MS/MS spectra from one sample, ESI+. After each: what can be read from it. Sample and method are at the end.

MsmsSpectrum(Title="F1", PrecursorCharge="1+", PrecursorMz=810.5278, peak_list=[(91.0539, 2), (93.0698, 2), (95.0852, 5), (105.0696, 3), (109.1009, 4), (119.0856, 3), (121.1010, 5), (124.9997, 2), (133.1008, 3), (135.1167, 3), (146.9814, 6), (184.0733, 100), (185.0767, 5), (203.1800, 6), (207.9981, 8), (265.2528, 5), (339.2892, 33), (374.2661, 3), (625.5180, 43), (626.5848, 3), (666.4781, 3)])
C44H77NO10P+; most likely C44H76NO10P as [M+H]+. No structure assigned. Class: Glycerophospholipids. Confidence 0.99. Retention 48.2 min.
Peak assignments: 95.0852 C7H11+; 121.1010 C9H13+; 184.0733 C5H15NO4P+; 203.1800 C15H23+; 265.2528 C18H33O+; 339.2892 C21H39O3+

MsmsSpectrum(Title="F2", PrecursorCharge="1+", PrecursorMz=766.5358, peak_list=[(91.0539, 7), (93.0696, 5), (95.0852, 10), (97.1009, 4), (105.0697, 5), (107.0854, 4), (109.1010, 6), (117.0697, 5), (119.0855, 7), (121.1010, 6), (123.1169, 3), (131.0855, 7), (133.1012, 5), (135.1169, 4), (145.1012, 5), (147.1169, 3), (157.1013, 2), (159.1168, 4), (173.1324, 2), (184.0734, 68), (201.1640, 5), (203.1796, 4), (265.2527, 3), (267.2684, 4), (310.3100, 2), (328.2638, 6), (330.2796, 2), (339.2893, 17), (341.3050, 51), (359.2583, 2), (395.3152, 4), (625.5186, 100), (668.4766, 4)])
Composition C43H77NO8P+; not identified further. Class: Glycerophospholipids. Confidence 1.00. Retention 55.8 min.
Peak assignments: 91.0539 C7H7+; 93.0696 C7H9+; 95.0852 C7H11+; 105.0697 C8H9+; 109.1010 C8H13+; 117.0697 C9H9+; 119.0855 C9H11+; 121.1010 C9H13+; 131.0855 C10H11+; 133.1012 C10H13+; 145.1012 C11H13+; 159.1168 C12H15+; 184.0734 C5H15NO4P+; 201.1640 C15H21+; 203.1796 C15H23+; 328.2638 C22H34NO+; 339.2893 C21H39O3+; 341.3050 C21H41O3+; 395.3152 C24H43O4+; 625.5186 C41H69O4+

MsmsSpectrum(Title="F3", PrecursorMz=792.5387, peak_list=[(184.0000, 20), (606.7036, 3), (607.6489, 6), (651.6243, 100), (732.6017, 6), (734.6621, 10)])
Not annotated. Retention 57.3 min.

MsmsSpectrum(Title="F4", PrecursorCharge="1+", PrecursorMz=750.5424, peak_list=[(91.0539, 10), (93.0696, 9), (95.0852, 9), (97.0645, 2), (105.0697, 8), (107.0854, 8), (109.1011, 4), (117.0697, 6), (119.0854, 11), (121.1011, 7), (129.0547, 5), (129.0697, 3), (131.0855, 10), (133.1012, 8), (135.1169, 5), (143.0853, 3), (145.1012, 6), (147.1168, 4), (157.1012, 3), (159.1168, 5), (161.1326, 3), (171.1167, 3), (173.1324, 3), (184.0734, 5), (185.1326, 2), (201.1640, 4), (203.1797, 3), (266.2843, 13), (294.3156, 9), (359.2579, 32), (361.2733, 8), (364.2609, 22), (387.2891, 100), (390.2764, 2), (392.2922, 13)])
Composition C43H77NO7P+; not identified further. Class: Glycerophospholipids. Confidence 1.00. Retention 57.6 min.
Peak assignments: 91.0539 C7H7+; 93.0696 C7H9+; 95.0852 C7H11+; 105.0697 C8H9+; 107.0854 C8H11+; 109.1011 C8H13+; 117.0697 C9H9+; 119.0854 C9H11+; 121.1011 C9H13+; 129.0547 C6H9O3+; 131.0855 C10H11+; 133.1012 C10H13+; 135.1169 C10H15+; 145.1012 C11H13+; 147.1168 C11H15+; 159.1168 C12H15+; 184.0734 C5H15NO4P+; 201.1640 C15H21+; 266.2843 C18H36N+; 294.3156 C20H40N+; 359.2579 C23H35O3+; 361.2733 C23H37O3+; 364.2609 C18H39NO4P+; 387.2891 C25H39O3+; 392.2922 C20H43NO4P+

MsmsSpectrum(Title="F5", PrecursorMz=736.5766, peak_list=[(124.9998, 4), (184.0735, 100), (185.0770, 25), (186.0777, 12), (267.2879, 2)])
Unknown. Retention 58.3 min.

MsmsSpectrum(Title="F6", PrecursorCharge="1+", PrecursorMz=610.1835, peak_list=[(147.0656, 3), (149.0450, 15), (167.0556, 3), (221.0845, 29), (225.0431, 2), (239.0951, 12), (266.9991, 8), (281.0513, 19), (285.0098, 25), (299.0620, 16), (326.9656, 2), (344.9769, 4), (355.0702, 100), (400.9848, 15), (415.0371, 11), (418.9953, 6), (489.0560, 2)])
Unknown. Retention 58.9 min.

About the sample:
Species: Homo sapiens
Instrument: LTQ Orbitrap Velos
Sample metadata: method: lipidomics LC-MS/MS, positive mode, HSS T3, LTQ Orbitrap Velos; treatment: icMERS-CoV infection; time: 36 h; material: primary lung fibroblasts
Dataset: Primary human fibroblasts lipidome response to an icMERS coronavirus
